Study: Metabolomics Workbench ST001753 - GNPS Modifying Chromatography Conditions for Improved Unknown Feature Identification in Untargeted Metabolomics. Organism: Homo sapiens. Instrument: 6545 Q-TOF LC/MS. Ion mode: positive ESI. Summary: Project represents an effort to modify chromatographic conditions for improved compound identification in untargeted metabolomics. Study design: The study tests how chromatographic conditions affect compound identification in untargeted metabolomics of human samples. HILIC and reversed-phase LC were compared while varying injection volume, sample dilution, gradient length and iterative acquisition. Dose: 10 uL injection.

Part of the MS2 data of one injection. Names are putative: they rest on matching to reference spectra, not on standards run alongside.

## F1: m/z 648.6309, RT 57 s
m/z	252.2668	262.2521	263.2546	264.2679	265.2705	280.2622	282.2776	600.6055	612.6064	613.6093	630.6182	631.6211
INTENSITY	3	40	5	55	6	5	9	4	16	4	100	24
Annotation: Level 3: Cer 42:2;O2 | C42H81NO3 | [M+H]+.
Peak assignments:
262.2521 = C18H32N+
264.2679 = C18H34N+
280.2622 = C18H34NO+
282.2776 = C18H36NO+
612.6064 = C42H78NO+ (2 H2O lost)
630.6182 = C42H80NO2+ (H2O lost)

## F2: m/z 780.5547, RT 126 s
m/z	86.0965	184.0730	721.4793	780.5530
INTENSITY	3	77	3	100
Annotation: Composition C42H80NNaO8P+; not identified further. Likely class: Glycerophospholipids. Another ion of the same compound would help confirm this. Confidence 0.93.

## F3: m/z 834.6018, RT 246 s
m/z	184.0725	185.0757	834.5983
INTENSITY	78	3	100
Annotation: [M+H]+ of PC 40:6, C48H84NO8P. Confidence 0.98.
Peak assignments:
184.0725 = C5H15NO4P+
834.5983 = C48H85NO8P+ precursor

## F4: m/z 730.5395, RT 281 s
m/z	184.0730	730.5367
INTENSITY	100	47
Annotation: Composition C40H77NO8P+; not identified further. Likely class: Glycerophospholipids. Confidence 0.99.
Peak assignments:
184.0730 = C5H15NO4P+
730.5367 = C40H77NO8P+ precursor

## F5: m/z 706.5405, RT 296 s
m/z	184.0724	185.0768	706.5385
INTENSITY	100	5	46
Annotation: Likely formula C38H76NO8P ([M+H]+, ion C38H77NO8P+). Likely class: Glycerophospholipids. Confidence 0.97.
Peak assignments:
184.0724 = C5H15NO4P+
706.5385 = C38H77NO8P+ precursor

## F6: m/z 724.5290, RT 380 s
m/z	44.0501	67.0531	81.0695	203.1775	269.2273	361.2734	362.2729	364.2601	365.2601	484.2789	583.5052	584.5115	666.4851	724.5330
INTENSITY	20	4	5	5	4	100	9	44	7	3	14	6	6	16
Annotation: Likely formula C41H74NO7P ([M+H]+, ion C41H75NO7P+). Confidence 0.94.
Peak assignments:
44.0501 = C2H6N+
67.0531 = C5H7+
81.0695 = C6H9+
361.2734 = C23H37O3+
364.2601 = C18H39NO4P+
583.5052 = C39H67O3+
666.4851 = C38H69NO6P+ (C3H6O lost)
724.5330 = C41H75NO7P+ precursor

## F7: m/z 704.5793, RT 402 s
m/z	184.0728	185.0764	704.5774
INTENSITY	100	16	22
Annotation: Not annotated.

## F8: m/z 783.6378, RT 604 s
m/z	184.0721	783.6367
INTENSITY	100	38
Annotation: Fragments are those of a sphingomyelin. Mass fits SM 40:3;O2, C45H87N2O6P, as [M+H]+.
Peak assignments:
184.0721 = C5H15NO4P+
783.6367 = C45H88N2O6P+ precursor

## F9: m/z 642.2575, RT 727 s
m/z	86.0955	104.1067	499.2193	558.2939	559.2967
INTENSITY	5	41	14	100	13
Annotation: Unassigned.

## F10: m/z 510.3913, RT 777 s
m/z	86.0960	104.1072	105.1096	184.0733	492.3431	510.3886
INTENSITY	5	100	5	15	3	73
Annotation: [M+H]+ of LPC O-18:0, C26H56NO6P; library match, given at the level the spectrum supports.
Peak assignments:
86.0960 = C5H12N+
104.1072 = C5H14NO+
184.0733 = C5H15NO4P+
510.3886 = C26H57NO6P+ precursor

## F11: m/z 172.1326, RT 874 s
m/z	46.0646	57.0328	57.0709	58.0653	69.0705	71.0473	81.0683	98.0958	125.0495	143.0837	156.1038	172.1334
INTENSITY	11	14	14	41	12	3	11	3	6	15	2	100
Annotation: Composition C9H18NO2+; not identified further. Confidence 0.99.
Peak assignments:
46.0646 = C2H8N+
57.0328 = C3H5O+
57.0709 = C4H9+
58.0653 = C3H8N+
69.0705 = C5H9+
98.0958 = C6H12N+ (C3H6O2 lost)
172.1334 = C9H18NO2+ precursor
Chance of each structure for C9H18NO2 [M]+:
3-(1,1-dimethylpyrrolidin-1-ium-2-yl)propanoic acid, C[N+]1(C)CCCC1CCC(=O)O: 0.10
C[N+]1(C)CCCCC1CC(=O)O (in silico): 0.06
2-(1,1-dimethylpiperidin-1-ium-4-yl)acetic acid, C[N+]1(C)CCC(CC(=O)O)CC1: 0.03
other: 0.81

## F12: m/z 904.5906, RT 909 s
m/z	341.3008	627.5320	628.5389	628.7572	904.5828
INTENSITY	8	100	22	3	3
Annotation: Composition C47H87NO13P+; not identified further. Likely class: Glycerophospholipids. Confidence 0.99.
Peak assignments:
627.5320 = C41H71O4+
628.5389 = C37H75NO4P+
904.5828 = C47H87NO13P+ precursor

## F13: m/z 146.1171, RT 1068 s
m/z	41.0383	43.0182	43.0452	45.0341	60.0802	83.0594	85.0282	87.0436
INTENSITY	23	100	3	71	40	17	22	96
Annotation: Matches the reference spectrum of Deoxycarnitine. Formula C7H16NO2, ion [M]+, structure C[N+](C)(C)CCCC(=O)O.
Peak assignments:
43.0182 = C2H3O+
45.0341 = C2H5O+
60.0802 = C3H10N+ protonated trimethylamine
87.0436 = C4H7O2+ (piece *CCCC(=O)O)

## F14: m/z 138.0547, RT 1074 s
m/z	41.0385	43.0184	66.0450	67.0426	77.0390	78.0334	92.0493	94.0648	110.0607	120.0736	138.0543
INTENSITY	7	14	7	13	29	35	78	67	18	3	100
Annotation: Composition C7H8NO2+; not identified further. Likely class: Pyridines and derivatives. Confidence 1.00.
Peak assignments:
41.0385 = C3H5+ (C4H3NO2 lost)
43.0184 = C2H3O+ (C5H5NO lost)
77.0390 = C6H5+ (CH3NO2 lost)
78.0334 = C5H4N+ (C2H4O2 lost)
92.0493 = C6H6N+ (CH2O2 lost)
94.0648 = C6H8N+ (CO2 lost)
110.0607 = C6H8NO+ (CO lost)
138.0543 = C7H8NO2+ precursor

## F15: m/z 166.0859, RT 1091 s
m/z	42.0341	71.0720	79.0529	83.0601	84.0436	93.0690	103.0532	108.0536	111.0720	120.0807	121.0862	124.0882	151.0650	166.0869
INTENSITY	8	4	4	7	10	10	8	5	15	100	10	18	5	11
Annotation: Likely formula C9H11NO2 ([M+H]+, ion C9H12NO2+). Confidence 0.91.
Peak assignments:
42.0341 = C2H4N+
84.0436 = C4H6NO+ (C5H6O lost)
93.0690 = C7H9+ (C2H3NO2 lost)
103.0532 = C8H7+ (CH5NO2 lost)
120.0807 = C8H10N+ (CH2O2 lost)
166.0869 = C9H12NO2+ precursor

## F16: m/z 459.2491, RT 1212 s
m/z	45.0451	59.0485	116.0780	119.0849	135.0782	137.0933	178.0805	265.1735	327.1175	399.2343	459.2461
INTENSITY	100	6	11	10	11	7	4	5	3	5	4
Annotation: Unassigned.

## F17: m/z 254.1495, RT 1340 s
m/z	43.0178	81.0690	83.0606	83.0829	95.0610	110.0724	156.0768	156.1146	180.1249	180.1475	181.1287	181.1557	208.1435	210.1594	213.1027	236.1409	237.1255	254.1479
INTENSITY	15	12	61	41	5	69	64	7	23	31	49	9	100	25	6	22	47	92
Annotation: Likely formula C12H19N3O3 ([M+H]+, ion C12H20N3O3+). Likely class: Carboxylic acids and derivatives. Confidence 0.98.
Peak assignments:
43.0178 = C2H3O+
81.0690 = C6H9+
83.0606 = C4H7N2+
95.0610 = C5H7N2+
156.0768 = C6H10N3O2+ (C6H10O lost)
208.1435 = C11H18N3O+ (CH2O2 lost)
210.1594 = C11H20N3O+ (CO2 lost)
236.1409 = C12H18N3O2+ (H2O lost)
254.1479 = C12H20N3O3+ precursor
Chance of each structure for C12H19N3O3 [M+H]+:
2-(hexanoylamino)-3-(1H-imidazol-5-yl)propanoic acid, CCCCCC(=O)NC(Cc1cnc[nH]1)C(=O)O: 0.13
CC(C)C(C)C(=O)NC(Cc1cnc[nH]1)C(=O)O: 0.05
CC(C)CCC(=O)NC(Cc1cnc[nH]1)C(=O)O (in silico): 0.04
other: 0.78

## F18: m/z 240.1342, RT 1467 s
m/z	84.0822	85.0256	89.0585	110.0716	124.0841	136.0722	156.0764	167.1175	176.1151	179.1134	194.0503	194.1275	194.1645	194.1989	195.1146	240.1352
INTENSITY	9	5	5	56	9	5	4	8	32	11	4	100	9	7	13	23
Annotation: Likely formula C11H17N3O3 ([M+H]+, ion C11H18N3O3+). Likely class: Carboxylic acids and derivatives. Confidence 0.94.
Peak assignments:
110.0716 = C5H8N3+
136.0722 = C3H10N3O3+
156.0764 = C6H10N3O2+ (C5H8O lost)
167.1175 = C9H15N2O+ (C2H3NO2 lost)
194.1275 = C10H16N3O+ (CH2O2 lost)
240.1352 = C11H18N3O3+ precursor

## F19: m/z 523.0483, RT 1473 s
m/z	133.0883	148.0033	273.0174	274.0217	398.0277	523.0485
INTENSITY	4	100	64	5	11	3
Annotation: Unassigned.

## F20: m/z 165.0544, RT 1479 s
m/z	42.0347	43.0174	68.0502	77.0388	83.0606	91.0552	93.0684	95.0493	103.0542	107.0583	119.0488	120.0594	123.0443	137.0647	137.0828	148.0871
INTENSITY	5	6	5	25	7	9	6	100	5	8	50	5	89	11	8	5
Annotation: Composition C9H9O3+; not identified further. Confidence 1.00.
Peak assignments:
43.0174 = C2H3O+
77.0388 = C6H5+ (C3H4O3 lost)
91.0552 = C7H7+ (C2H2O3 lost)
95.0493 = C6H7O+ (C3H2O2 lost)
103.0542 = C8H7+ (CH2O3 lost)
119.0488 = C8H7O+ (CH2O2 lost)
123.0443 = C7H7O2+ (C2H2O lost)

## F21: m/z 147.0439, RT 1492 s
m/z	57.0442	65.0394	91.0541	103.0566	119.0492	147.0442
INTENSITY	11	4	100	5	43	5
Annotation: Composition C9H7O2+; not identified further. Confidence 1.00.
Peak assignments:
91.0541 = C7H7+ (C2O2 lost)
119.0492 = C8H7O+ (CO lost)
147.0442 = C9H7O2+ precursor

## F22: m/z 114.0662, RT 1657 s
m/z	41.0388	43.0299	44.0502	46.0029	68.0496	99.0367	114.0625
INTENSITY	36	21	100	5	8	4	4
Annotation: Likely formula C4H7N3O ([M+H]+, ion C4H8N3O+). Confidence 0.97.
Peak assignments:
41.0388 = C3H5+ (CH3N3O lost)
44.0502 = C2H6N+ (C2H2N2O lost)
Chance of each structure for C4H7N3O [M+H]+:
Creatinine, CN1CC(=O)NC1=N: 0.34
other: 0.66

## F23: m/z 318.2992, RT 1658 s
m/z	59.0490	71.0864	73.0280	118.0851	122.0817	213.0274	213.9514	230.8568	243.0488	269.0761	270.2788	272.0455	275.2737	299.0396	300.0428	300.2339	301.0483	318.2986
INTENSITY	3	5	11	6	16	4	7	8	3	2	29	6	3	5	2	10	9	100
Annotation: Composition C18H40NO3+; not identified further. Confidence 0.92.
Peak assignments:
59.0490 = C3H7O+
71.0864 = C5H11+
73.0280 = C3H5O2+
118.0851 = C5H12NO2+
122.0817 = C4H12NO3+
270.2788 = C17H36NO+ (CH4O2 lost)
318.2986 = C18H40NO3+ precursor
Chance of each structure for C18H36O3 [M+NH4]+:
2-hydroxyoctadecanoate, CCCCCCCCCCCCCCCCC(O)C(=O)O: 0.13
other: 0.87

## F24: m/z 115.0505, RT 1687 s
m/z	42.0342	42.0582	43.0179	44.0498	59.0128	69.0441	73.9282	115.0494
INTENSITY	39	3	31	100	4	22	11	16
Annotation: Composition C4H7N2O2+; not identified further. Confidence 0.91.
Peak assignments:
42.0342 = C2H4N+ (C2H3NO2 lost)
43.0179 = C2H3O+ (C2H4N2O lost)
44.0498 = C2H6N+ (C2HNO2 lost)
59.0128 = C2H3O2+ (C2H4N2 lost)
69.0441 = C3H5N2+ (CH2O2 lost)
115.0494 = C4H7N2O2+ precursor

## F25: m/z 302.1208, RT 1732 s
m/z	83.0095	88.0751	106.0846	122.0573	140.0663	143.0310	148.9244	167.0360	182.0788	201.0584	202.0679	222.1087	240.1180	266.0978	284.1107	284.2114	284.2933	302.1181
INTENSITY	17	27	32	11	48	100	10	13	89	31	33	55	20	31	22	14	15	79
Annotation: Likely formula C11H21NO7 ([M+Na]+, ion C11H21NNaO7+). Confidence 0.94.
Peak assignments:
83.0095 = C2H4NaO2+
88.0751 = C4H10NO+
122.0573 = C5H9NNaO+
143.0310 = C4H8NaO4+
182.0788 = C7H13NNaO3+
202.0679 = C6H13NNaO5+
222.1087 = C10H17NNaO3+ (CH4O4 lost)
284.1107 = C11H19NNaO6+ (H2O lost)
302.1181 = C11H21NNaO7+ precursor
Chance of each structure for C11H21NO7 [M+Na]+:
CC(C)C(NC(C=O)C(O)C(O)C(O)CO)C(=O)O: 0.13
N-(1-deoxy-fructopyranos-1-yl)-valine betaine, CC(C)C(NCC1(O)OCC(O)C(O)C1O)C(=O)O: 0.05
other: 0.82

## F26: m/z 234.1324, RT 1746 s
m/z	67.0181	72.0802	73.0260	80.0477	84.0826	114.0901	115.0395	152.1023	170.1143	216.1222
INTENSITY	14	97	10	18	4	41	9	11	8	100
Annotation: Likely formula C10H19NO5 ([M+H]+, ion C10H20NO5+). Confidence 0.89.
Peak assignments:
67.0181 = C4H3O+
72.0802 = C4H10N+
114.0901 = C6H12NO+
115.0395 = C5H7O3+
216.1222 = C10H18NO4+ (H2O lost)
Chance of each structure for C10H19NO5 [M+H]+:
2-(hydroxymethyl)-6-pyrrolidin-1-yloxane-3,4,5-triol, OCC1OC(N2CCCC2)C(O)C(O)C1O: 0.15
OCC1OC(O)C(N2CCCC2)C(O)C1O (in silico): 0.13
3,4,5,6-tetrahydroxy-2-pyrrolidin-1-ylhexanal, O=CC(C(O)C(O)C(O)CO)N1CCCC1: 0.04
other: 0.68

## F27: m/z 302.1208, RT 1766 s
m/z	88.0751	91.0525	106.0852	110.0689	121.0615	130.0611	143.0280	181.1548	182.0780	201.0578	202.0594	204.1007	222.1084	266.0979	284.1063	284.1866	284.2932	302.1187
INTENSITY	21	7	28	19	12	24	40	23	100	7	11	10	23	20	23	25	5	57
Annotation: Composition C11H21NNaO7+; not identified further. Confidence 0.96.
Peak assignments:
88.0751 = C4H10NO+
106.0852 = C4H12NO2+
121.0615 = C6H10NaO+
182.0780 = C7H13NNaO3+
222.1084 = C10H17NNaO3+ (CH4O4 lost)
302.1187 = C11H21NNaO7+ precursor

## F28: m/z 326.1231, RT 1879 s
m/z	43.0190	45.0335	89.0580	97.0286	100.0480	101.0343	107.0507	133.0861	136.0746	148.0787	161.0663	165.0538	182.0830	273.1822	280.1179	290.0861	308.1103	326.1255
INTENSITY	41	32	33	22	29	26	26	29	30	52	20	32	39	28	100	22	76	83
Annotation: Composition C15H20NO7+; not identified further. Confidence 0.93.
Peak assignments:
43.0190 = C2H3O+
45.0335 = C2H5O+
97.0286 = C5H5O2+
133.0861 = C6H13O3+
136.0746 = C8H10NO+
165.0538 = C9H9O3+
280.1179 = C14H18NO5+ (CH2O2 lost)
308.1103 = C15H18NO6+ (H2O lost)
326.1255 = C15H20NO7+ precursor

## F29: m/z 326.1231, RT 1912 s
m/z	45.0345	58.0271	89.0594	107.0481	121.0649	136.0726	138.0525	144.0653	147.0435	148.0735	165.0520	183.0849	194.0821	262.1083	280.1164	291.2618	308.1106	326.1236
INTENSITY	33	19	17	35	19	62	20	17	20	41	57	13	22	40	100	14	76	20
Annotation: Likely formula C15H19NO7 ([M+H]+, ion C15H20NO7+). Confidence 0.90.
Peak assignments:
45.0345 = C2H5O+
89.0594 = C4H9O2+
107.0481 = C7H7O+
121.0649 = C8H9O+
144.0653 = C6H10NO3+
147.0435 = C9H7O2+
183.0849 = C6H15O6+
194.0821 = C10H12NO3+
262.1083 = C14H16NO4+ (CH2O2 + H2O lost)
280.1164 = C14H18NO5+ (CH2O2 lost)
308.1106 = C15H18NO6+ (H2O lost)
326.1236 = C15H20NO7+ precursor
Chance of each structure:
O=C(O)CCCC(NC(Cc1ccc(O)cc1)C(=O)O)C(=O)O as [M+H]+: 0.08
N-(1-deoxy-fructopyranos-1-yl)-tyrosine betaine, O=C(O)C(Cc1ccc(O)cc1)NCC1(O)OCC(O)C(O)C1O as [M+H-H2O]+: 0.07
N-Fructosyl tyrosine, O=C(O)C(Cc1ccc(O)cc1)NCC1(O)OC(CO)C(O)C1O as [M+H-H2O]+: 0.05
O=C(O)C(Cc1ccc(O)cc1)NCC(=O)C(O)C(O)C(O)CO as [M+H-H2O]+: 0.05
other: 0.75
